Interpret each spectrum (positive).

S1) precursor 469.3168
81.0701 : 100 "C6H9+"
95.0856 : 73 "C7H11+"
99.0805 : 60 "C6H11O+"
133.1012 : 59
93.0699 : 52 "C7H9+"
107.0856 : 45 "C8H11+"
119.0856 : 43 "C9H11+"
135.1168 : 43 "C10H15+"
121.1012 : 41
109.1012 : 39 "C8H13+"
147.1169 : 37 "C11H15+"
159.1170 : 36 "C12H15+"
105.0699 : 36 "C8H9+"
131.0855 : 36 "C10H11+"
145.1012 : 35 "C11H13+"
85.0649 : 35 "C5H9O+"
69.0702 : 35 "C5H9+"
67.0546 : 31 "C5H7+"
161.1326 : 29 "C12H17+"
415.2842 : 28
79.0544 : 28 "C6H7+"
175.1119 : 28 "C12H15O+"
83.0857 : 28 "C6H11+"
55.0547 : 24 "C4H7+"
433.2958 : 24
157.1013 : 22 "C12H13+"
173.1325 : 22 "C13H17+"
135.0805 : 22 "C9H11O+"
171.1169 : 22 "C13H15+"
91.0543 : 22 "C7H7+"
149.0963 : 21 "C10H13O+"
97.0649 : 21 "C6H9O+"
185.1325 : 21 "C14H17+"
149.1325 : 20
221.1530 : 20
397.2738 : 20
-> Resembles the [M+H]+ spectrum of Ecdysterone (CC(C)(O)CCC(O)C(C)(O)C1CCC2(O)C3=CC(=O)C4CC(O)C(O)CC4(C)C3CCC12C, m/z 481.3160); the precursor differs by -C. So [M+H]+ of C26H44O7. Treat the relationship as a lead only. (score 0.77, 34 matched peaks). tR 4.4 min.

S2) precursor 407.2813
81.0701 : 100 "C6H9+"
95.0856 : 91 "C7H11+"
107.0856 : 67 "C8H11+"
133.1012 : 60
93.0699 : 59 "C7H9+"
109.1013 : 56 "C8H13+"
99.0805 : 55 "C6H11O+"
371.2592 : 54 "C24H35O3+ (2 H2O lost)"
121.1012 : 54
353.2484 : 52 "C24H33O2+ (3 H2O lost)"
69.0703 : 52 "C5H9+"
119.0855 : 51 "C9H11+"
147.1170 : 44 "C11H15+"
145.1012 : 43 "C11H13+"
159.1169 : 43 "C12H15+"
389.2723 : 43
105.0700 : 43 "C8H9+"
67.0546 : 41 "C5H7+"
135.1168 : 39 "C10H15+"
135.0804 : 38 "C9H11O+"
85.0649 : 38 "C5H9O+"
131.0855 : 38 "C10H11+"
79.0545 : 34 "C6H7+"
149.0963 : 34 "C10H13O+"
83.0858 : 32 "C6H11+"
161.1328 : 31 "C12H17+"
173.1325 : 31 "C13H17+"
407.2861 : 28
175.1118 : 27 "C12H15O+"
55.0547 : 27 "C4H7+"
125.0962 : 27 "C8H13O+"
97.0648 : 26 "C6H9O+"
171.1166 : 25 "C13H15+"
161.0965 : 25 "C11H13O+"
157.1014 : 25 "C12H13+"
91.0543 : 24 "C7H7+"
-> Ion formula C24H39O5+; adduct and structure open. Class: Steroids and steroid derivatives. tR 4.4 min.

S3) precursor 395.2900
70.0655 : 100 "C4H8N+"
359.2687 : 69 "C22H35N2O2+ (2 H2O lost)"
255.1742 : 60
377.2794 : 49 "C22H37N2O3+ (H2O lost)"
93.0700 : 37 "C7H9+"
81.0701 : 35 "C6H9+"
119.0856 : 32 "C9H11+"
95.0856 : 32 "C7H11+"
185.0962 : 31 "C13H13O+"
105.0700 : 29 "C8H9+"
312.2314 : 29 "C21H30NO+ (CH9NO3 lost)"
341.2572 : 27 "C22H33N2O+ (3 H2O lost)"
133.1012 : 26
121.1013 : 26
107.0856 : 26 "C8H11+"
330.2433 : 26 "C21H32NO2+ (CH7NO2 lost)"
91.0543 : 24 "C7H7+"
395.2902 : 24 "C22H39N2O4+ precursor"
67.0546 : 22 "C5H7+"
79.0545 : 22 "C6H7+"
157.1013 : 22 "C12H13+"
227.1797 : 20
109.1013 : 19 "C8H13+"
203.1794 : 18 "C15H23+ (C7H16N2O4 lost)"
88.0759 : 18 "C4H10NO+"
147.1168 : 18 "C11H15+"
171.1169 : 18 "C13H15+"
69.0702 : 17 "C5H9+"
341.2111 : 16
145.1013 : 16 "C11H13+"
131.0858 : 16 "C10H11+"
86.0602 : 15 "C4H8NO+"
159.1169 : 15 "C12H15+"
125.0962 : 15 "C8H13O+"
359.2219 : 15
161.1326 : 15 "C12H17+"
-> Level 4: C22H38N2O4 | [M+H]+. tR 4.5 min.

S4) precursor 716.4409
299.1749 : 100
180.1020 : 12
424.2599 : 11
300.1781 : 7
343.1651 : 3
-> Unknown. tR 4.2 min.

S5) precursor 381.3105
363.3009 : 100 "C22H39N2O2+ (H2O lost)"
381.3113 : 100 "C22H41N2O3+ precursor"
72.0811 : 74 "C4H10N+"
346.2744 : 52 "C22H36NO2+ (H2O + NH3 lost)"
292.2268 : 25 "C18H30NO2+ (C4H11NO lost)"
69.0703 : 23 "C5H9+"
275.2001 : 16
81.0701 : 15 "C6H9+"
95.0856 : 15 "C7H11+"
163.0755 : 13 "C10H11O2+"
151.0755 : 12 "C9H11O2+"
364.2889 : 11
113.0597 : 10 "C6H9O2+"
83.0857 : 9 "C6H11+"
247.2057 : 9 "C17H27O+ (C5H14N2O2 lost)"
107.0856 : 9 "C8H11+"
119.0857 : 8 "C9H11+"
93.0700 : 8 "C7H9+"
121.1013 : 8
70.0655 : 8 "C4H8N+"
133.1012 : 7
109.1014 : 7 "C8H13+"
149.0962 : 7 "C10H13O+"
123.0806 : 7 "C8H11O+"
145.1013 : 7 "C11H13+"
257.1903 : 6
135.1167 : 6 "C10H15+"
105.0699 : 6 "C8H9+"
229.1953 : 6
147.1169 : 6 "C11H15+"
163.1120 : 6 "C11H15O+"
67.0546 : 6 "C5H7+"
345.2904 : 6 "C22H37N2O+ (2 H2O lost)"
207.1378 : 6 "C13H19O2+ (C9H22N2O lost)"
135.0805 : 6 "C9H11O+"
55.0548 : 6 "C4H7+"
-> Ion formula C22H41N2O3+; adduct and structure open. tR 4.3 min.

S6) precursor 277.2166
277.2159 : 100 "C18H29O2+ precursor"
121.1012 : 84
93.0700 : 82 "C7H9+ (C11H20O2 lost)"
107.0856 : 72 "C8H11+ (C10H18O2 lost)"
95.0856 : 70 "C7H11+ (C11H18O2 lost)"
135.1168 : 70 "C10H15+ (C8H14O2 lost)"
81.0701 : 67 "C6H9+ (C12H20O2 lost)"
149.1326 : 55 "C11H17+ (C7H12O2 lost)"
177.1637 : 42 "C13H21+ (C5H8O2 lost)"
109.1013 : 40 "C8H13+ (C10H16O2 lost)"
133.1012 : 38
69.0703 : 37 "C5H9+"
67.0546 : 35 "C5H7+"
119.0856 : 34 "C9H11+ (C9H18O2 lost)"
79.0545 : 32 "C6H7+ (C12H22O2 lost)"
147.1169 : 30 "C11H15+ (C7H14O2 lost)"
105.0700 : 29 "C8H9+ (C10H20O2 lost)"
125.0961 : 26 "C8H13O+ (C10H16O lost)"
123.0805 : 26 "C8H11O+ (C10H18O lost)"
83.0857 : 25 "C6H11+ (C12H18O2 lost)"
99.0441 : 21 "C5H7O2+ (C13H22 lost)"
259.2056 : 21 "C18H27O+ (H2O lost)"
161.1326 : 21 "C12H17+ (C6H12O2 lost)"
149.0962 : 19 "C10H13O+ (C8H16O lost)"
145.1012 : 18 "C11H13+ (C7H16O2 lost)"
91.0543 : 18 "C7H7+ (C11H22O2 lost)"
131.0855 : 17 "C10H11+ (C8H18O2 lost)"
55.0547 : 17 "C4H7+"
159.1169 : 15 "C12H15+ (C6H14O2 lost)"
241.1960 : 15 "C18H25+ (2 H2O lost)"
137.0961 : 14 "C9H13O+ (C9H16O lost)"
85.0649 : 14 "C5H9O+ (C13H20O lost)"
175.1483 : 14 "C13H19+ (C5H10O2 lost)"
135.0807 : 14 "C9H11O+ (C9H18O lost)"
163.1484 : 14 "C12H19+ (C6H10O2 lost)"
99.0804 : 12 "C6H11O+ (C12H18O lost)"
-> Ion formula probably C18H29O2+. tR 4.3 min.

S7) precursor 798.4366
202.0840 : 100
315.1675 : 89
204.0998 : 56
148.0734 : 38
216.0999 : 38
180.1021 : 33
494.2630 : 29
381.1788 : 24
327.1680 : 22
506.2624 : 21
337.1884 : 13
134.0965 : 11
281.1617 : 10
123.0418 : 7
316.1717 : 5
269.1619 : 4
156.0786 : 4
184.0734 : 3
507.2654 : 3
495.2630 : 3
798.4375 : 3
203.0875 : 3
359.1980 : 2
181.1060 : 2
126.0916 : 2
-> No annotation. tR 4.5 min.

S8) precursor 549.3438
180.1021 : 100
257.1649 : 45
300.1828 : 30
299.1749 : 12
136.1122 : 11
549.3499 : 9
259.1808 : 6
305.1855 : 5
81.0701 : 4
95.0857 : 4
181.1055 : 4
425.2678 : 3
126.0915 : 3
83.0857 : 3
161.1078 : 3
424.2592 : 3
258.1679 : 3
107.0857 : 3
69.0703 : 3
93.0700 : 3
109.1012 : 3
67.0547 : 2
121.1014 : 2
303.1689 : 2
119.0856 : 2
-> Not annotated. tR 4.6 min.

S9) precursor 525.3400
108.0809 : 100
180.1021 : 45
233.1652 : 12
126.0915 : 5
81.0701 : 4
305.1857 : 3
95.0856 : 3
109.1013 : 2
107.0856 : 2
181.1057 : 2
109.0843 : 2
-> Unassigned. tR 4.6 min.

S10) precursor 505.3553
81.0701 : 100 "C6H9+"
95.0857 : 84 "C7H11+"
69.0703 : 63 "C5H9+"
159.1170 : 55 "C12H15+"
93.0701 : 55 "C7H9+"
99.0806 : 54 "C6H11O+"
109.1013 : 54 "C8H13+"
107.0857 : 53 "C8H11+"
119.0857 : 52 "C9H11+"
133.1013 : 49
67.0547 : 48 "C5H7+"
505.3540 : 47 "C30H49O6+ precursor"
121.1014 : 45
145.1013 : 43 "C11H13+"
131.0856 : 39 "C10H11+"
79.0545 : 38 "C6H7+"
105.0700 : 37 "C8H9+"
173.1327 : 34 "C13H17+"
135.1170 : 33 "C10H15+"
147.1169 : 33 "C11H15+"
149.0963 : 32 "C10H13O+"
85.0650 : 31 "C5H9O+"
469.3341 : 28 "C30H45O4+ (2 H2O lost)"
161.1327 : 27 "C12H17+"
157.1013 : 27 "C12H13+"
97.0649 : 26 "C6H9O+"
83.0858 : 26 "C6H11+"
91.0543 : 26 "C7H7+"
487.3465 : 26
135.0806 : 25 "C9H11O+"
183.1170 : 25 "C14H15+"
125.0963 : 24 "C8H13O+"
139.1119 : 24 "C9H15O+"
185.1327 : 24 "C14H17+"
55.0548 : 24 "C4H7+"
219.1385 : 23 "C14H19O2+"
-> Ion formula C30H49O6+; adduct and structure open. tR 4.6 min.

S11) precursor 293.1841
168.1020 : 100 "C9H14NO2+ (C7H11NO lost)"
108.0808 : 35 "C7H10N+ (C9H15NO3 lost)"
150.0915 : 15 "C9H12NO+ (C7H13NO2 lost)"
126.0914 : 7 "C7H12NO+ (C9H13NO2 lost)"
293.1848 : 5 "C16H25N2O3+ precursor"
275.1745 : 4 "C16H23N2O2+ (H2O lost)"
83.0857 : 4 "C6H11+"
169.1054 : 3
-> Ion formula C16H25N2O3+; adduct and structure open. tR 4.2 min.

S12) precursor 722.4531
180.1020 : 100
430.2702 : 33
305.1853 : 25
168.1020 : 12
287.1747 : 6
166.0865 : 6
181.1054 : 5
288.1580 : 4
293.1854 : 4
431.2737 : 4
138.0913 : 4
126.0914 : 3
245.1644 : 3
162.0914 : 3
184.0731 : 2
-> No annotation. tR 4.3 min.

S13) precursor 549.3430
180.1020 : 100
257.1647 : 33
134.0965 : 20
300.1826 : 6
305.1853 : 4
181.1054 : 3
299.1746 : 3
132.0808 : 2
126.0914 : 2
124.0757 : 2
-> Unknown. tR 4.4 min.

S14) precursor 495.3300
81.0701 : 100 "C6H9+"
95.0857 : 70 "C7H11+"
99.0806 : 60 "C6H11O+"
93.0700 : 50 "C7H9+"
69.0703 : 48 "C5H9+"
119.0857 : 42 "C9H11+"
109.1013 : 42 "C8H13+"
135.0805 : 38 "C9H11O+"
107.0856 : 38 "C8H11+"
133.1013 : 36
198.0586 : 36
121.1013 : 36
145.1013 : 36 "C11H13+"
105.0701 : 35 "C8H9+"
67.0547 : 35 "C5H7+"
495.3300 : 35 "C28H47O7+ precursor"
149.0963 : 34 "C10H13O+"
85.0650 : 32 "C5H9O+"
159.1170 : 32 "C12H15+"
147.1172 : 30 "C11H15+"
161.1328 : 29 "C12H17+"
79.0545 : 29 "C6H7+"
131.0858 : 28 "C10H11+"
173.1328 : 27 "C13H17+"
109.0650 : 26 "C7H9O+"
55.0548 : 26 "C4H7+"
83.0857 : 26 "C6H11+"
157.1013 : 25 "C12H13+"
459.3146 : 25
123.0804 : 25 "C8H11O+"
219.1381 : 24 "C14H19O2+"
201.1275 : 24 "C14H17O+"
121.0650 : 24 "C8H9O+"
97.0650 : 24 "C6H9O+"
180.1017 : 24
91.0545 : 23 "C7H7+"
-> Ion formula C28H47O7+; adduct and structure open. tR 4.5 min.
Structure candidates for C28H46O7 [M+H]+, most likely first: Pladienolide A, CCC(O)C(C)C1OC1CC(C)C=CC=C(C)C1OC(=O)CC(O)CCC(C)(O)C(O)C=CC1C: 0.10 | CCC(O)C(C)C1OC1CC(C)C=CC=CC1OC(=O)C(C)C(O)CCC(C)(O)C(O)C=CC1C: 0.07 | CCC(O)C(C)C1OC1CC(C)(O)C=CC=C(C)C1OC(=O)CC(O)CCC(C)(O)CC=CC1C: 0.04 | CCC(O)C(C)C1OC1CC(C)C=CC=C(C)C1OC(=O)CC(O)CCC(C)(O)CCC(=O)C1C: 0.03 | not listed: 0.76

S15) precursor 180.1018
180.1020 : 100 "C10H14NO2+ precursor"
138.0914 : 14 "C8H12NO+ (C2H2O lost)"
120.0808 : 11 "C8H10N+ (C2H4O2 lost)"
121.0886 : 7
56.9653 : 6
162.0913 : 6 "C10H12NO+ (H2O lost)"
136.1122 : 3 "C9H14N+ (CO2 lost)"
119.0857 : 2 "C9H11+ (CH3NO2 lost)"
110.0965 : 2 "C7H12N+ (C3H2O2 lost)"
97.9913 : 2
134.0963 : 2 "C9H12N+ (CH2O2 lost)"
116.0018 : 2
121.1012 : 2
133.1012 : 1
93.0699 : 1 "C7H9+ (C3H5NO2 lost)"
121.0650 : 1 "C8H9O+ (C2H5NO lost)"
81.0701 : 1 "C6H9+ (C4H5NO2 lost)"
95.0855 : 1 "C7H11+ (C3H3NO2 lost)"
135.1167 : 1
91.0541 : 1 "C7H7+ (C3H7NO2 lost)"
105.0700 : 1 "C8H9+ (C2H5NO2 lost)"
161.1327 : 1
79.0545 : 1 "C6H7+ (C4H7NO2 lost)"
107.0856 : 1 "C8H11+ (C2H3NO2 lost)"
147.0441 : 1
135.0807 : 1 "C9H11O+ (CH3NO lost)"
120.0528 : 1
161.0964 : 1
67.0546 : 1 "C5H7+ (C5H7NO2 lost)"
107.0729 : 1
95.0490 : 1
-> Ion formula C10H14NO2+; adduct and structure open. tR 4.3 min.

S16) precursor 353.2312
353.2340 : 100 "C20H33O5+ precursor"
93.0700 : 94 "C7H9+"
81.0701 : 94 "C6H9+"
299.2000 : 85 "C20H27O2+ (3 H2O lost)"
95.0856 : 79 "C7H11+"
317.2101 : 75 "C20H29O3+ (2 H2O lost)"
107.0856 : 63 "C8H11+"
121.1012 : 51
119.0856 : 50 "C9H11+"
133.1012 : 49
149.0963 : 47 "C10H13O+"
109.1013 : 46 "C8H13+"
159.1170 : 44 "C12H15+ (C8H18O5 lost)"
85.0650 : 40 "C5H9O+"
123.0805 : 40 "C8H11O+"
135.1169 : 38 "C10H15+"
131.0856 : 38 "C10H11+"
147.1168 : 38 "C11H15+"
335.2244 : 38
105.0699 : 38 "C8H9+"
99.0806 : 38 "C6H11O+"
157.1015 : 34 "C12H13+ (C8H20O5 lost)"
67.0546 : 33 "C5H7+"
281.1891 : 32 "C20H25O+ (H8O4 lost)"
145.1013 : 32 "C11H13+"
173.1324 : 32 "C13H17+ (C7H16O5 lost)"
69.0702 : 31 "C5H9+"
91.0543 : 30 "C7H7+"
183.1170 : 30 "C14H15+ (C6H18O5 lost)"
111.0806 : 29 "C7H11O+"
79.0545 : 27 "C6H7+"
275.2004 : 27 "C18H27O2+ (C2H6O3 lost)"
55.0548 : 27 "C4H7+"
171.1165 : 26 "C13H15+ (C7H18O5 lost)"
83.0857 : 26 "C6H11+"
163.1120 : 26 "C11H15O+ (C9H18O4 lost)"
-> Ion formula C20H33O5+; adduct and structure open. tR 4.3 min.

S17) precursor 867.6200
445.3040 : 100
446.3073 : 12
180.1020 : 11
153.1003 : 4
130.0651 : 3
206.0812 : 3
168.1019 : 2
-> Not annotated. tR 4.2 min.

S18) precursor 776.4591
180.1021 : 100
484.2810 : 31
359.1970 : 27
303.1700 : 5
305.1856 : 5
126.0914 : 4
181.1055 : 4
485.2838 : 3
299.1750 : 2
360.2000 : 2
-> Unknown. tR 4.5 min.

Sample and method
Source: Homo sapiens
Instrument: Q Exactive
Method: C18 positive ESI, Q Exactive
Extract: ethanol-water (9:1)
Clinical group: healthy
Material: feces
Data set: Amerindians UrbanizationGradient
Keywords: feces, urine, skin, urban
